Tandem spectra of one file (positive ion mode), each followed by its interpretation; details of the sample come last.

dict(spectrumId=1, charge="1+", precursorMz=144.1017, data={70.0651: (265, "C4H8N+ (loss of C3H6O2)"), 98.0601: (284, "C5H8NO+ (loss of C2H6O)"), 98.0964: (1000, "C6H12N+ (loss of CH2O2)"), 144.1022: (218, "C7H14NO2+ (precursor)")})
Assignment: The ion is C7H14NO2+. Likely class: Carboxylic acids and derivatives. RT = 861 s Energy setting: 50.

dict(spectrumId=2, charge="1+", precursorMz=182.0811, data={57.9091: 517, 64.8994: 473, 85.0149: 558, 91.0544: (878, "C7H7+ (loss of C2H5NO3)"), 123.0442: (526, "C7H7O2+ (loss of C2H5NO)"), 136.0753: (1000, "C8H10NO+ (loss of CH2O2)")})
Assignment: C9H12NO3+; most likely C9H11NO3 as [M+H]+. No structure assigned. RT = 864 s Energy setting: 50.
Chance of each structure for C9H11NO3 [M+H]+: Tyrosine, NC(Cc1ccc(O)cc1)C(=O)O, p=0.29; 3-Hydroxyphenylalanine, NC(Cc1cccc(O)c1)C(=O)O, p=0.05; other, p=0.66

dict(spectrumId=3, charge="1+", precursorMz=150.0582, data={56.0494: (1000, "C3H6N+ (loss of C2H6O2S)"), 61.0105: (615, "C2H5S+ (loss of C3H7NO2)"), 62.9811: 75, 64.9617: 85, 87.0264: (126, "C4H7S+ (loss of CH5NO2)"), 102.0555: (102, "C4H8NO2+ (loss of CH4S)"), 104.0529: (313, "C4H10NS+ (loss of CH2O2)"), 133.0318: (224, "C5H9O2S+ (loss of NH3)")})
Assignment: [M+H]+, C5H11NO2S, CSCCC(N)C(=O)O, Methionine [level 2]. Class: Organic acids and derivatives / Carboxylic acids and derivatives. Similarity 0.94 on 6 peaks. RT = 862 s Energy setting: 50.

dict(spectrumId=4, charge="1+", precursorMz=228.1704, data={70.0649: (434, "C4H8N+"), 84.0809: (1000, "C5H10N+"), 99.0921: (542, "C5H11N2+"), 127.0873: (581, "C6H11N2O+"), 138.1285: (339, "C9H16N+ (loss of C2H6N2O2)"), 162.9561: 366, 211.1449: (919, "C11H19N2O2+ (loss of NH3)")})
Assignment: The ion is C11H22N3O2+. RT = 863 s Energy setting: 50.

dict(spectrumId=5, charge="1+", precursorMz=241.1546, data={72.0808: (1000, "C4H10N+"), 82.0654: (465, "C5H8N+"), 86.0965: (593, "C5H12N+"), 195.1500: (339, "C11H19N2O+ (loss of CH2O2)"), 241.1563: (496, "C12H21N2O3+ (precursor)")})
Assignment: C12H21N2O3+; most likely C12H20N2O3 as [M+H]+. No structure assigned. Likely class: Carboxylic acids and derivatives. RT = 864 s Energy setting: 50.

dict(spectrumId=6, charge="1+", precursorMz=225.1231, data={54.9252: 270, 58.0651: (1000, "C3H8N+"), 84.0447: (664, "C4H6NO+"), 86.0962: (494, "C5H12N+"), 98.0602: (243, "C5H8NO+"), 99.9832: 221, 168.0695: 753, 197.0921: (271, "C9H13N2O3+ (loss of C2H4)"), 225.1256: (443, "C11H17N2O3+ (precursor)")})
Assignment: The ion is C11H17N2O3+. RT = 863 s Energy setting: 50.

dict(spectrumId=7, charge="1+", precursorMz=243.1338, data={70.0651: (258, "C4H8N+"), 84.0808: (582, "C5H10N+"), 86.0961: (165, "C5H12N+"), 98.0603: (520, "C5H8NO+"), 98.0963: (1000, "C6H12N+"), 195.1294: 154, 226.1617: 172})
Assignment: The ion is C11H19N2O4+. RT = 864 s Energy setting: 50.

dict(spectrumId=8, charge="1+", precursorMz=86.0963, data={41.0385: (148, "C3H5+ (loss of C2H7N)"), 42.0337: (21, "C2H4N+ (loss of C3H8)"), 43.0541: (132, "C3H7+ (loss of C2H5N)"), 44.0494: (435, "C2H6N+ (loss of C3H6)"), 57.0572: 29, 58.0650: (23, "C3H8N+ (loss of C2H4)"), 69.0698: (173, "C5H9+ (loss of NH3)"), 86.0963: (1000, "C5H12N+ (precursor)")})
Assignment: The ion is C5H12N+. Possibly formed in the source. RT = 863 s Energy setting: 50.

dict(spectrumId=9, charge="1+", precursorMz=128.0705, data={48.9267: 144, 55.0542: (181, "C4H7+ (loss of C2H3NO2)"), 70.0651: (243, "C4H8N+ (loss of C2H2O2)"), 82.0651: (1000, "C5H8N+ (loss of CH2O2)"), 100.0757: (313, "C5H10NO+ (loss of CO)"), 120.0791: 134, 128.0705: (536, "C6H10NO2+ (precursor)")})
Assignment: The ion is C6H10NO2+. RT = 862 s Energy setting: 50.
Chance of each structure: O=C(O)C1=NCCCC1 as [M+H]+, p=0.31; Isoguvacine, O=C(O)C1=CCNCC1 as [M+H]+, p=0.07; O=C(O)C1CCC(O)CN1 as [M+H-H2O]+, p=0.04; 4-Methylene-proline, C=C1CNC(C(=O)O)C1 as [M+H]+, p=0.04; other, p=0.54

dict(spectrumId=10, charge="1+", precursorMz=104.0527, data={56.0494: (1000, "C3H6N+ (loss of CH4S)"), 58.0653: (114, "C3H8N+ (loss of CH2S)"), 61.0105: (705, "C2H5S+ (loss of C2H5N)"), 81.0995: 55})
Assignment: C4H10NS+; most likely C4H9NS as [M+H]+. No structure assigned. RT = 861 s Energy setting: 50.
Chance of each structure for C4H9NS [M+H]+: CSCCC=N (in silico), p=0.17; 1-(methylsulfanylmethyl)aziridine, CSCN1CC1, p=0.10; N-(methylsulfanylmethyl)ethenamine, C=CNCSC, p=0.05; other, p=0.68

dict(spectrumId=11, charge="1+", precursorMz=304.2995, data={58.0650: (363, "C3H8N+"), 70.0651: (62, "C4H8N+"), 70.0741: 34, 91.0541: (1000, "C7H7+"), 180.0717: 31, 212.2376: (220, "C14H30N+ (loss of C7H8)"), 304.3004: (248, "C21H38N+ (precursor)")})
Assignment: The ion is C21H38N+. Likely class: Benzene and substituted derivatives. RT = 865 s Energy setting: 50.

dict(spectrumId=12, charge="1+", precursorMz=211.1439, data={70.0651: (762, "C4H8N+"), 72.0811: (157, "C4H10N+"), 84.0442: (165, "C4H6NO+"), 98.0598: (1000, "C5H8NO+"), 111.0553: (197, "C5H7N2O+"), 179.8631: 126, 211.1449: (208, "C11H19N2O2+ (precursor)")})
Assignment: The ion is C11H19N2O2+. Likely class: Carboxylic acids and derivatives. RT = 861 s Energy setting: 50.

dict(spectrumId=13, charge="1+", precursorMz=120.0806, data={42.0337: (21, "C2H4N+ (loss of C6H6)"), 56.0494: (139, "C3H6N+ (loss of C5H4)"), 74.0599: 158, 77.0385: (40, "C6H5+ (loss of C2H5N)"), 91.0542: (55, "C7H7+ (loss of CH3N)"), 93.0699: (92, "C7H9+ (loss of HCN)"), 102.0545: 21, 103.0541: (498, "C8H7+ (loss of NH3)"), 120.0807: (1000, "C8H10N+ (precursor)")})
Assignment: The ion is C8H10N+. Possibly formed in the source. RT = 865 s Energy setting: 50.

dict(spectrumId=14, charge="1+", precursorMz=257.1858, data={70.0652: (225, "C4H8N+"), 84.0808: (407, "C5H10N+"), 98.0603: (391, "C5H8NO+"), 98.0964: (1000, "C6H12N+")})
Assignment: The ion is C13H25N2O3+. RT = 863 s Energy setting: 50.

dict(spectrumId=15, charge="1+", precursorMz=131.1177, data={41.0383: (129, "C3H5+ (loss of C3H10N2O)"), 46.0286: (347, "CH4NO+ (loss of C5H11N)"), 58.0289: (276, "C2H4NO+ (loss of C4H11N)"), 69.0698: (717, "C5H9+ (loss of CH6N2O)"), 70.0101: 140, 71.9646: 136, 85.0842: 368, 86.0962: (1000, "C5H12N+ (loss of CH3NO)"), 103.0546: 295, 114.0915: (448, "C6H12NO+ (loss of NH3)"), 117.1526: 159, 131.1181: (208, "C6H15N2O+ (precursor)")})
Assignment: C6H15N2O+; most likely C6H14N2O as [M+H]+. No structure assigned. Likely class: Carboxylic acids and derivatives. RT = 861 s Energy setting: 50.
Chance of each structure for C6H14N2O [M+H]+: N-(5-aminopentyl)formamide, NCCCCCNC=O, p=0.45; other, p=0.55

dict(spectrumId=16, charge="1+", precursorMz=132.1017, data={41.0385: (43, "C3H5+ (loss of C3H9NO2)"), 44.0494: (158, "C2H6N+ (loss of C4H8O2)"), 56.0496: 68, 57.0334: 254, 58.0286: 100, 68.0495: 49, 69.0336: 38, 69.0699: (71, "C5H9+ (loss of CH5NO2)"), 84.0444: 32, 86.0600: 69, 86.0964: (1000, "C5H12N+ (loss of CH2O2)")})
Assignment: Level 3: C6H13NO2 | [M+H]+ | Leucine or isomer | CC(C)CC(N)C(=O)O. Compound class: Organic acids and derivatives / Carboxylic acids and derivatives. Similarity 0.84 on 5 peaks. RT = 863 s Energy setting: 50.

dict(spectrumId=17, charge="1+", precursorMz=103.1228, data={41.0049: 315, 58.0651: (562, "C3H8N+ (loss of C2H7N)"), 86.0965: (1000, "C5H12N+ (loss of NH3)")})
Assignment: C5H15N2+; most likely C5H14N2 as [M+H]+. No structure assigned. Likely class: Organonitrogen compounds. RT = 864 s Energy setting: 50.
Chance of each structure for C5H14N2 [M+H]+: Dimethylaminopropylamine, CN(C)CCCN, p=0.07; N-Isopropylethylenediamine, CC(C)NCCN, p=0.06; 2-N'-ethylpropane-2,2-diamine, CCNC(C)(C)N, p=0.04; other, p=0.83

dict(spectrumId=18, charge="1+", precursorMz=166.0860, data={93.0701: (38, "C7H9+ (loss of C2H3NO2)"), 103.0542: (186, "C8H7+ (loss of CH5NO2)"), 120.0807: (1000, "C8H10N+ (loss of CH2O2)")})
Assignment: [M+H]+, C9H11NO2, NC(Cc1ccccc1)C(=O)O, Phenylalanine [level 2]. Class: Organic acids and derivatives > Carboxylic acids and derivatives. RT = 863 s Energy setting: 50.

dict(spectrumId=19, charge="1+", precursorMz=102.0548, data={40.9165: 47, 56.0494: (1000, "C3H6N+ (loss of CH2O2)"), 60.0808: 83, 95.1077: 54, 102.0550: (109, "C4H8NO2+ (precursor)")})
Assignment: The ion is C4H8NO2+. Likely class: Carboxylic acids and derivatives. Possibly formed in the source. RT = 865 s Energy setting: 50.

dict(spectrumId=20, charge="1+", precursorMz=332.3307, data={58.0650: (507, "C3H8N+"), 91.0541: (1000, "C7H7+"), 240.2688: (231, "C16H34N+ (loss of C7H8)"), 332.3311: (433, "C23H42N+ (precursor)")})
Assignment: The ion is C23H42N+. Likely class: Benzene and substituted derivatives. RT = 863 s Energy setting: 50.

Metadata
Species: Escherichia coli
MS platform: Thermo Orbitrap Exploris 240
Sample: dose: 4x MIC; strain: clinical isolate; material: culture supernatant; time: 4 h
Project: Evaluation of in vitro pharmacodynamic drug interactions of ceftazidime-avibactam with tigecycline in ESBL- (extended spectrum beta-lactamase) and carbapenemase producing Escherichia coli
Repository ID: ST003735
